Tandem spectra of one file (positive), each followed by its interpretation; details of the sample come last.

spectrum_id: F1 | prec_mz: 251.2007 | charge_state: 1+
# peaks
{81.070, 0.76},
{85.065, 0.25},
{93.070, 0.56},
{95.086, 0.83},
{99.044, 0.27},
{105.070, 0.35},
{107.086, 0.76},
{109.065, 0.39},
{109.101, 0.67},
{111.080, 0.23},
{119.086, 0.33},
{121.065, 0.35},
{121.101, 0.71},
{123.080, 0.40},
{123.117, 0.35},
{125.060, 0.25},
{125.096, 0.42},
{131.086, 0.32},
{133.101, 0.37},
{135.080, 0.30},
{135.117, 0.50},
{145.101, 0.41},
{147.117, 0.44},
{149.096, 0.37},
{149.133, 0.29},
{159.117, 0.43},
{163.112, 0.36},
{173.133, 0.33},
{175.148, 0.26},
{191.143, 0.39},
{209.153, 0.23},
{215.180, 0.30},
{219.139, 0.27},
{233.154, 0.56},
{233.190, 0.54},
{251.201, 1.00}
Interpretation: Composition C16H27O2+; not identified further. Estimated probability 1.00. Retention 613 s.
Fragment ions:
251.201 precursor
233.190 C16H25O+ (loss of H2O)
215.180 C16H23+ (loss of 2 H2O)
209.153 C13H21O2+ (loss of C3H6)
191.143 C13H19O+ (loss of C3H8O)
175.148 C13H19+ (loss of C3H8O2)
173.133 C13H17+ (loss of C3H10O2)
163.112 C11H15O+ (loss of C5H12O)
149.133 C11H17+
149.096 C10H13O+
147.117 C11H15+
135.117 C10H15+
135.080 C9H11O+
131.086 C10H11+
125.096 C8H13O+
125.060 C7H9O2+
123.117 C9H15+
123.080 C8H11O+
121.065 C8H9O+
119.086 C9H11+
111.080 C7H11O+
109.101 C8H13+
109.065 C7H9O+
107.086 C8H11+
105.070 C8H9+
99.044 C5H7O2+
95.086 C7H11+
93.070 C7H9+
85.065 C5H9O+
81.070 C6H9+

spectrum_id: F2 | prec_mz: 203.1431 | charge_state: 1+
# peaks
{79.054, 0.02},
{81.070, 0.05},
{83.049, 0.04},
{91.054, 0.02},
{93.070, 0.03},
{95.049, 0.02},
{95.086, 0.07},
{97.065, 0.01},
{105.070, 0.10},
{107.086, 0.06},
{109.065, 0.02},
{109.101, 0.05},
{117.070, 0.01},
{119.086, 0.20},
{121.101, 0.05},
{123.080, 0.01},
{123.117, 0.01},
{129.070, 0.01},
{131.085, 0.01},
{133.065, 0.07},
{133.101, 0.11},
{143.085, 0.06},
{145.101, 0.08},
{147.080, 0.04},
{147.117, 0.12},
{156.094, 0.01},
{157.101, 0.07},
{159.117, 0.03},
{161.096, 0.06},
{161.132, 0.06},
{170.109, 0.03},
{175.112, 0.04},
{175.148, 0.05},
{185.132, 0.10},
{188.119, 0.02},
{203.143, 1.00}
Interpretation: Composition C14H19O+; not identified further. Estimated probability 1.00. Retention 615 s.
Fragment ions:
203.143 precursor
188.119 C13H16O+•
185.132 C14H17+ (loss of H2O)
175.148 C13H19+ (loss of CO)
175.112 C12H15O+ (loss of C2H4)
170.109 C13H14+•
161.132 C12H17+ (loss of C2H2O)
161.096 C11H13O+ (loss of C3H6)
159.117 C12H15+ (loss of C2H4O)
157.101 C12H13+ (loss of C2H6O)
147.117 C11H15+ (loss of C3H4O)
147.080 C10H11O+ (loss of C4H8)
145.101 C11H13+ (loss of C3H6O)
143.085 C11H11+ (loss of C3H8O)
133.065 C9H9O+ (loss of C5H10)
131.085 C10H11+ (loss of C4H8O)
129.070 C10H9+ (loss of C4H10O)
123.117 C9H15+ (loss of C5H4O)
123.080 C8H11O+ (loss of C6H8)
119.086 C9H11+ (loss of C5H8O)
117.070 C9H9+ (loss of C5H10O)
109.101 C8H13+ (loss of C6H6O)
109.065 C7H9O+ (loss of C7H10)
107.086 C8H11+ (loss of C6H8O)
105.070 C8H9+ (loss of C6H10O)
97.065 C6H9O+
95.086 C7H11+
95.049 C6H7O+
93.070 C7H9+
91.054 C7H7+
83.049 C5H7O+
81.070 C6H9+
79.054 C6H7+

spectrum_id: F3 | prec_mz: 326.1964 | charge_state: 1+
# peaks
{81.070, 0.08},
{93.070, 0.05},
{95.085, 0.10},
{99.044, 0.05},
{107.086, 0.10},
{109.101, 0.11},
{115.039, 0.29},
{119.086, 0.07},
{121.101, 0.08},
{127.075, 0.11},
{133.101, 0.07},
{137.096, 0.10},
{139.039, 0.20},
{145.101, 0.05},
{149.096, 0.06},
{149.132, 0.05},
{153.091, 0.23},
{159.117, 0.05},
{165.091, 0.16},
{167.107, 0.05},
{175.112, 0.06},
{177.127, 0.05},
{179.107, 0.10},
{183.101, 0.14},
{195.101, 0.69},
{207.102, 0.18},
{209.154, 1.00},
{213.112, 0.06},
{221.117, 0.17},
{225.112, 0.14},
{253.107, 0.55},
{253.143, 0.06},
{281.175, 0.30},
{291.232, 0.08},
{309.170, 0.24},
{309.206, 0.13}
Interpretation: Ion C17H28NO5+, likely [M+NH4]+ of C17H24O5; structure open. Estimated probability 0.86. Retention 617 s.
Fragment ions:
309.170 C17H25O5+ (loss of NH3)
281.175 C16H25O4+ (loss of CH3NO)
253.143 C14H21O4+ (loss of C3H7NO)
253.107 C13H17O5+ (loss of C4H11N)
225.112 C12H17O4+
221.117 C13H17O3+
213.112 C11H17O4+
209.154 C13H21O2+
207.102 C12H15O3+
195.101 C11H15O3+
183.101 C10H15O3+
179.107 C11H15O2+
177.127 C12H17O+
175.112 C12H15O+
167.107 C10H15O2+
165.091 C10H13O2+
159.117 C12H15+
153.091 C9H13O2+
149.132 C11H17+
149.096 C10H13O+
145.101 C11H13+
139.039 C7H7O3+
137.096 C9H13O+
127.075 C7H11O2+
119.086 C9H11+
115.039 C5H7O3+
109.101 C8H13+
107.086 C8H11+
99.044 C5H7O2+
95.085 C7H11+
93.070 C7H9+
81.070 C6H9+

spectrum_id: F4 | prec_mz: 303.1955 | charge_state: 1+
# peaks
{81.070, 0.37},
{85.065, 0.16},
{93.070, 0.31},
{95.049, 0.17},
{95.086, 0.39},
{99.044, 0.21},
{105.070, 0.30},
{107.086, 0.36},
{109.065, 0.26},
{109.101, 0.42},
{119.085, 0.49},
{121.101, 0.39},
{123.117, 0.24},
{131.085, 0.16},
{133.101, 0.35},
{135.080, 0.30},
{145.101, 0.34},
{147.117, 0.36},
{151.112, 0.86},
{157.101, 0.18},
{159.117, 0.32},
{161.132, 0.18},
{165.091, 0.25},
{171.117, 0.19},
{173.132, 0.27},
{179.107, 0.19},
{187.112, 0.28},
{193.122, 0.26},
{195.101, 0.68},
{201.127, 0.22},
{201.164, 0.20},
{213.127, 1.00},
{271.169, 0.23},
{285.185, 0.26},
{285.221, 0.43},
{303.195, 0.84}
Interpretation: Composition C19H27O3+; not identified further. Estimated probability 1.00. Retention 618 s.
Fragment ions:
303.195 precursor
285.185 C19H25O2+ (loss of H2O)
271.169 C18H23O2+ (loss of CH4O)
213.127 C15H17O+ (loss of C4H10O2)
201.164 C15H21+
201.127 C14H17O+
195.101 C11H15O3+
193.122 C12H17O2+
187.112 C13H15O+
179.107 C11H15O2+
173.132 C13H17+
171.117 C13H15+
165.091 C10H13O2+
161.132 C12H17+
159.117 C12H15+
157.101 C12H13+
151.112 C10H15O+
147.117 C11H15+
145.101 C11H13+
135.080 C9H11O+
131.085 C10H11+
123.117 C9H15+
119.085 C9H11+
109.101 C8H13+
109.065 C7H9O+
107.086 C8H11+
105.070 C8H9+
99.044 C5H7O2+
95.086 C7H11+
95.049 C6H7O+
93.070 C7H9+
85.065 C5H9O+
81.070 C6H9+

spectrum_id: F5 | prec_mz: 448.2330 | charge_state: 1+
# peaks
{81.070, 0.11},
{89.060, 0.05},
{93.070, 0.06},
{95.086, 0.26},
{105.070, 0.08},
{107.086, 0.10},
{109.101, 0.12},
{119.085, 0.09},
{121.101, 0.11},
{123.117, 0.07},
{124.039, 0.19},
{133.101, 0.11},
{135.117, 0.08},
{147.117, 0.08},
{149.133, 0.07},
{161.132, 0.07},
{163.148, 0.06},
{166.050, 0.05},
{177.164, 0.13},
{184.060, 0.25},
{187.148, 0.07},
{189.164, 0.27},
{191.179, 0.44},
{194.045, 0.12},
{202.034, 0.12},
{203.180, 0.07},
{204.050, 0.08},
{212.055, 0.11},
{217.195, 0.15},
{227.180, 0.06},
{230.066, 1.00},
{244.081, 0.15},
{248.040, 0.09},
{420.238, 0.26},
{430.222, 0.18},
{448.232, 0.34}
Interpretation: Ion C24H34NO7+, likely [M+H]+ of C24H33NO7; structure open. Estimated probability 0.81. Retention 619 s.
Fragment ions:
448.232 precursor
430.222 C24H32NO6+ (loss of H2O)
420.238 C23H34NO6+ (loss of CO)
244.081 C10H14NO6+
230.066 C9H12NO6+
227.180 C17H23+
217.195 C16H25+
212.055 C9H10NO5+
204.050 C7H10NO6+
203.180 C15H23+
202.034 C7H8NO6+
194.045 C9H8NO4+
191.179 C14H23+
189.164 C14H21+
187.148 C14H19+
184.060 C8H10NO4+
177.164 C13H21+
166.050 C8H8NO3+
163.148 C12H19+
161.132 C12H17+
149.133 C11H17+
147.117 C11H15+
135.117 C10H15+
124.039 C6H6NO2+
123.117 C9H15+
119.085 C9H11+
109.101 C8H13+
107.086 C8H11+
105.070 C8H9+
95.086 C7H11+
93.070 C7H9+
81.070 C6H9+

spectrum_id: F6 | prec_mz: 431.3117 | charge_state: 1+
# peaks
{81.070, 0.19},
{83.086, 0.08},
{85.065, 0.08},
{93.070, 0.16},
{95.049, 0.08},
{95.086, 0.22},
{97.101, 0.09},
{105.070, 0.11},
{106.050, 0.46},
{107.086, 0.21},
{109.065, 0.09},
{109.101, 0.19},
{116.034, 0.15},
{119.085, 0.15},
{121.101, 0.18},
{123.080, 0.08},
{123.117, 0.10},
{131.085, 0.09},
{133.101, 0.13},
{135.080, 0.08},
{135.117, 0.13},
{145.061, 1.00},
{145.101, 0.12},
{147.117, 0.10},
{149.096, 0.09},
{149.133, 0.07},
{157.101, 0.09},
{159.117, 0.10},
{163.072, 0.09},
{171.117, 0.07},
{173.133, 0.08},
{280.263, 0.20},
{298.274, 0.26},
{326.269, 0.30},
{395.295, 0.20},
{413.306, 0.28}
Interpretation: Ion C22H43N2O6+, likely [M+H]+ of C22H42N2O6; structure open. Estimated probability 0.98. Retention 619 s.
Fragment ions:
326.269 C19H36NO3+
298.274 C18H36NO2+
280.263 C18H34NO+
173.133 C13H17+
171.117 C13H15+
163.072 C5H11N2O4+
159.117 C12H15+
157.101 C12H13+
149.133 C11H17+
149.096 C10H13O+
147.117 C11H15+
145.101 C11H13+
145.061 C5H9N2O3+
135.117 C10H15+
135.080 C9H11O+
131.085 C10H11+
123.117 C9H15+
123.080 C8H11O+
119.085 C9H11+
116.034 C4H6NO3+
109.101 C8H13+
109.065 C7H9O+
107.086 C8H11+
106.050 C3H8NO3+
105.070 C8H9+
97.101 C7H13+
95.086 C7H11+
95.049 C6H7O+
93.070 C7H9+
85.065 C5H9O+
83.086 C6H11+
81.070 C6H9+

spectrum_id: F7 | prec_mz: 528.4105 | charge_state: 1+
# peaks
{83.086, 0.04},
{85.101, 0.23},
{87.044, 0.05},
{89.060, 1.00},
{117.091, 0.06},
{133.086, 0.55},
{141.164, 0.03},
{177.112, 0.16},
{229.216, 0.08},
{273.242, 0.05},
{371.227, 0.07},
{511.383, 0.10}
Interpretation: Ion C26H58NO9+, likely [M+NH4]+ of C26H54O9; structure open. Estimated probability 1.00. Retention 620 s.
Fragment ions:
511.383 C26H55O9+ (loss of NH3)
371.227 C16H35O9+
273.242 C16H33O3+
229.216 C14H29O2+
177.112 C8H17O4+
117.091 C6H13O2+
89.060 C4H9O2+
87.044 C4H7O2+
85.101 C6H13+
Chance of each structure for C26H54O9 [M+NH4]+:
CCCCCCCCCCOCCOCCOCCOCCOCCOCCOCCOCCO, p=46%
CC(C)CCCCCCCOCCOCCOCCOCCOCCOCCOCCOCCO, p=5%
not listed, p=49%

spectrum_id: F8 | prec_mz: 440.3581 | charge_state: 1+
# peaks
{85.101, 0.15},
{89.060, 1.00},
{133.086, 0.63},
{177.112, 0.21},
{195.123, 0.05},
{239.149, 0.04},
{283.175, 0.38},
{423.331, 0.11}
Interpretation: Ion C22H50NO7+, likely [M+NH4]+ of C22H46O7; structure open. Estimated probability 0.99. Retention 620 s.
Fragment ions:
423.331 C22H47O7+ (loss of NH3)
283.175 C12H27O7+
239.149 C10H23O6+
195.123 C8H19O5+
177.112 C8H17O4+
89.060 C4H9O2+
85.101 C6H13+
Chance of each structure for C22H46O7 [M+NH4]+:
CCCCCCCCCCOCCOCCOCCOCCOCCOCCO, p=45%
CC(C)CCCCCCCOCCOCCOCCOCCOCCOCCO, p=6%
not listed, p=49%

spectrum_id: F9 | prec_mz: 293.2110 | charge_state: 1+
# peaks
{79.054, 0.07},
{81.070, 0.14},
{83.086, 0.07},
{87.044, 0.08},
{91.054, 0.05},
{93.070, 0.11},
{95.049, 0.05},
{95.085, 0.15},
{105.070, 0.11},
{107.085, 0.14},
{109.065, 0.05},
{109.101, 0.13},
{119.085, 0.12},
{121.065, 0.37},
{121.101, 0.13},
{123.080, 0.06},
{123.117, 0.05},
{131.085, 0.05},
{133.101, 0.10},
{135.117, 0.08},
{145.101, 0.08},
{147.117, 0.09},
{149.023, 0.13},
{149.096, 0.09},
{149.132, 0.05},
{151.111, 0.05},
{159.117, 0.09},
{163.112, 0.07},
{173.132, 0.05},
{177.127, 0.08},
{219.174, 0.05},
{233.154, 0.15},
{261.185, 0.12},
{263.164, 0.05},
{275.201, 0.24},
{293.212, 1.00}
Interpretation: Composition C18H29O3+; not identified further. Estimated probability 1.00. Retention 620 s.
Fragment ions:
293.212 precursor
275.201 C18H27O2+ (loss of H2O)
263.164 C16H23O3+ (loss of C2H6)
261.185 C17H25O2+ (loss of CH4O)
233.154 C15H21O2+ (loss of C3H8O)
219.174 C15H23O+ (loss of C3H6O2)
177.127 C12H17O+
173.132 C13H17+
163.112 C11H15O+
159.117 C12H15+
151.111 C10H15O+
149.132 C11H17+
149.096 C10H13O+
147.117 C11H15+
145.101 C11H13+
135.117 C10H15+
131.085 C10H11+
123.117 C9H15+
123.080 C8H11O+
121.065 C8H9O+
119.085 C9H11+
109.101 C8H13+
109.065 C7H9O+
107.085 C8H11+
105.070 C8H9+
95.085 C7H11+
95.049 C6H7O+
93.070 C7H9+
91.054 C7H7+
87.044 C4H7O2+
83.086 C6H11+
81.070 C6H9+
79.054 C6H7+

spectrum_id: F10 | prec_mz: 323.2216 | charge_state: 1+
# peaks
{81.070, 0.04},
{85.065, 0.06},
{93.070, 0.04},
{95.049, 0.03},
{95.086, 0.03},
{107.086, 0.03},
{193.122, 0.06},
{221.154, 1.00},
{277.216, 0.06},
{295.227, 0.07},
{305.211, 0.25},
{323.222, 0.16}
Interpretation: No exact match. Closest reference: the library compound, CC(C(=O)O)=C1CCC2(C)CCC(O)C(C)C2C1=O ([M+H]+ 267.1591), shifted by +56.0626 (+C4H8). Formula C19H30O4, [M+H]+. The formula is firmer than the structure. Retention 621 s.
Fragment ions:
323.222 precursor
305.211 C19H29O3+ (loss of H2O)
277.216 C18H29O2+ (loss of CH2O2)
221.154 C14H21O2+
107.086 C8H11+
95.086 C7H11+
93.070 C7H9+
81.070 C6H9+

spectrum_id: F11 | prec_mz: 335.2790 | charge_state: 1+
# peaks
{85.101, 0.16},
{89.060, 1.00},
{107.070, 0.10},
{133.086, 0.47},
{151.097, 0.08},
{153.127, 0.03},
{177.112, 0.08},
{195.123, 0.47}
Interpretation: Ion C18H39O5+, likely [M+H]+ of C18H38O5; structure open. Estimated probability 0.99. Retention 621 s.
Fragment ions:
195.123 C8H19O5+
151.097 C6H15O4+
107.070 C4H11O3+
85.101 C6H13+
Chance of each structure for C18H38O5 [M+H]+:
2-[2-[2-(2-decoxyethoxy)ethoxy]ethoxy]ethanol, CCCCCCCCCCOCCOCCOCCOCCO, p=30%
2-[2-[2-[2-(3-methylnonoxy)ethoxy]ethoxy]ethoxy]ethanol, CCCCCCC(C)CCOCCOCCOCCOCCO, p=7%
2-[2-[2-[2-(8-methylnonoxy)ethoxy]ethoxy]ethoxy]ethanol, CC(C)CCCCCCCOCCOCCOCCOCCO, p=6%
2-[2-[2-[2-(7-methylnonoxy)ethoxy]ethoxy]ethoxy]ethanol, CCC(C)CCCCCCOCCOCCOCCOCCO, p=3%
not listed, p=54%

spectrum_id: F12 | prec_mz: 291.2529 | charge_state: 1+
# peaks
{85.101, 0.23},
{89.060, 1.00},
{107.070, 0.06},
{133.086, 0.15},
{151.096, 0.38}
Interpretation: Ion C16H35O4+, likely [M+H]+ of C16H34O4; structure open. Estimated probability 0.99. Retention 622 s.
Fragment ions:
151.096 C6H15O4+
107.070 C4H11O3+
85.101 C6H13+
Chance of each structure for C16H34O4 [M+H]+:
2-[2-(2-decoxyethoxy)ethoxy]ethanol, CCCCCCCCCCOCCOCCOCCO, p=30%
2-[2-[2-(8-methylnonoxy)ethoxy]ethoxy]ethanol, CC(C)CCCCCCCOCCOCCOCCO, p=16%
2-[2-[2-(7-methylnonoxy)ethoxy]ethoxy]ethanol, CCC(C)CCCCCCOCCOCCOCCO, p=6%
2-[2-[2-(3-methylnonoxy)ethoxy]ethoxy]ethanol, CCCCCCC(C)CCOCCOCCOCCO, p=6%
not listed, p=42%

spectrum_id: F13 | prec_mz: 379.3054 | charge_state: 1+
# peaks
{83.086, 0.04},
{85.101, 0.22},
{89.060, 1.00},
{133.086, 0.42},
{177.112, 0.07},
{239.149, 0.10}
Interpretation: Composition C20H43O6+; not identified further. Estimated probability 1.00. Retention 622 s.
Fragment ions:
239.149 C10H23O6+
177.112 C8H17O4+
89.060 C4H9O2+
85.101 C6H13+

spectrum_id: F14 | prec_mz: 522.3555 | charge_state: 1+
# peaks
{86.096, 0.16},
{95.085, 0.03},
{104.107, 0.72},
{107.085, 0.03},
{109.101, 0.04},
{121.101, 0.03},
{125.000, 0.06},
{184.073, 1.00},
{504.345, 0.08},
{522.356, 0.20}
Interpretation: lysophosphatidylcholine; LPC 18:1; C26H52NO7P; [M+H]+. Retention 623 s.
Fragment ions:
522.356 precursor
504.345 C26H51NO6P+ (loss of H2O)
184.073 C5H15NO4P+
125.000 C2H6O4P+
104.107 C5H14NO+
86.096 C5H12N+

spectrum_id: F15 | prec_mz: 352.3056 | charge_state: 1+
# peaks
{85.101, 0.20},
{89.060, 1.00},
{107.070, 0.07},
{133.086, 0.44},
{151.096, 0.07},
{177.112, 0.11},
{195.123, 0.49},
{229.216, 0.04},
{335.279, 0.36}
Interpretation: Ion C18H42NO5+, likely [M+NH4]+ of C18H38O5; structure open. Class: Organooxygen compounds. Estimated probability 0.99. Retention 624 s.
Fragment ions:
335.279 C18H39O5+ (loss of NH3)
195.123 C8H19O5+
151.096 C6H15O4+
107.070 C4H11O3+
85.101 C6H13+
Chance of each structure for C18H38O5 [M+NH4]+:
2-[2-[2-(2-decoxyethoxy)ethoxy]ethoxy]ethanol, CCCCCCCCCCOCCOCCOCCOCCO, p=37%
2-[2-[2-[2-(8-methylnonoxy)ethoxy]ethoxy]ethoxy]ethanol, CC(C)CCCCCCCOCCOCCOCCOCCO, p=5%
not listed, p=58%

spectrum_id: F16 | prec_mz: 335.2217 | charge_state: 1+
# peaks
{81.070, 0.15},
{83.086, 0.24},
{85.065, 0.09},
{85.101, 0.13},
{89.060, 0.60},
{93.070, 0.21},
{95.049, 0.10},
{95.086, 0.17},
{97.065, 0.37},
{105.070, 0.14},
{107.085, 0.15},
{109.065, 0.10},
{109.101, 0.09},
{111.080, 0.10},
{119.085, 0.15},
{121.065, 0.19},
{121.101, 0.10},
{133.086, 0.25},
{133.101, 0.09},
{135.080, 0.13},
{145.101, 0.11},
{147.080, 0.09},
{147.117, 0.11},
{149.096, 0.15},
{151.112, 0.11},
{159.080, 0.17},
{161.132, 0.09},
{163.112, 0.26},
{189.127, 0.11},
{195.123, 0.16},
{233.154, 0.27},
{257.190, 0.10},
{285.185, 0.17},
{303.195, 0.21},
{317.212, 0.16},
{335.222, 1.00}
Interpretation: Ion C20H31O4+, likely [M+H]+ of C20H30O4; structure open. Estimated probability 0.76. Retention 624 s.
Fragment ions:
335.222 precursor
317.212 C20H29O3+ (loss of H2O)
303.195 C19H27O3+ (loss of CH4O)
285.185 C19H25O2+ (loss of CH6O2)
257.190 C18H25O+ (loss of C2H6O3)
233.154 C15H21O2+
189.127 C13H17O+
163.112 C11H15O+
161.132 C12H17+
159.080 C11H11O+
151.112 C10H15O+
149.096 C10H13O+
147.117 C11H15+
147.080 C10H11O+
145.101 C11H13+
135.080 C9H11O+
121.065 C8H9O+
119.085 C9H11+
111.080 C7H11O+
109.101 C8H13+
109.065 C7H9O+
107.085 C8H11+
105.070 C8H9+
97.065 C6H9O+
95.086 C7H11+
95.049 C6H7O+
93.070 C7H9+
85.101 C6H13+
85.065 C5H9O+
83.086 C6H11+
81.070 C6H9+

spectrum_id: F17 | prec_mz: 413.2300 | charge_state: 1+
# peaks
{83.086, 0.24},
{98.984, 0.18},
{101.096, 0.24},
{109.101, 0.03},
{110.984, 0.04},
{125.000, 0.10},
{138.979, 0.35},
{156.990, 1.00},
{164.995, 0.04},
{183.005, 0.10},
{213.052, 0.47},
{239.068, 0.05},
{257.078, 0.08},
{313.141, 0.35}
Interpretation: Ion C18H38O8P+, likely [M+H]+ of C18H37O8P; structure open. Estimated probability 0.95. Retention 624 s.
Fragment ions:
313.141 C12H26O7P+
257.078 C8H18O7P+
239.068 C8H16O6P+
213.052 C6H14O6P+
183.005 C4H8O6P+
164.995 C4H6O5P+
156.990 C2H6O6P+
138.979 C2H4O5P+
125.000 C2H6O4P+
101.096 C6H13O+
98.984 H4O4P+
83.086 C6H11+
Chance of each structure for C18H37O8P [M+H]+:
CCCCOCCOP(=O)(OCCOCCCC)OCC(=O)OCCCC (in silico), p=17%
not listed, p=83%

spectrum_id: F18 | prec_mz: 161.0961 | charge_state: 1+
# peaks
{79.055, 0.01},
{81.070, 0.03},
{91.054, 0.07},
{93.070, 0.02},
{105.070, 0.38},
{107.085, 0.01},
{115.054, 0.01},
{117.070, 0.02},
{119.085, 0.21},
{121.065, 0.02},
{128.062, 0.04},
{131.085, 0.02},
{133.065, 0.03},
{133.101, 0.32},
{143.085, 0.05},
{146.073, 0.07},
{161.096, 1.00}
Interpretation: Composition C11H13O+; not identified further. Estimated probability 1.00. Retention 625 s.
Fragment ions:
161.096 precursor
146.073 C10H10O+•
143.085 C11H11+ (loss of H2O)
133.065 C9H9O+ (loss of C2H4)
131.085 C10H11+ (loss of CH2O)
128.062 C10H8+•
121.065 C8H9O+ (loss of C3H4)
119.085 C9H11+ (loss of C2H2O)
117.070 C9H9+ (loss of C2H4O)
105.070 C8H9+ (loss of C3H4O)
93.070 C7H9+ (loss of C4H4O)
91.054 C7H7+ (loss of C4H6O)
81.070 C6H9+ (loss of C5H4O)

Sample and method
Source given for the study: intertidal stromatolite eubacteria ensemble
MS platform: Q Exactive
Preparation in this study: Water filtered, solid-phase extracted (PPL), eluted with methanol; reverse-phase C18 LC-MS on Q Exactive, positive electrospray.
Sample metadata: site: S3; method: C18 reverse phase, positive ESI, Q Exactive; setting: stromatolite barrage pool; material: pool water (dissolved organic matter)
Dataset: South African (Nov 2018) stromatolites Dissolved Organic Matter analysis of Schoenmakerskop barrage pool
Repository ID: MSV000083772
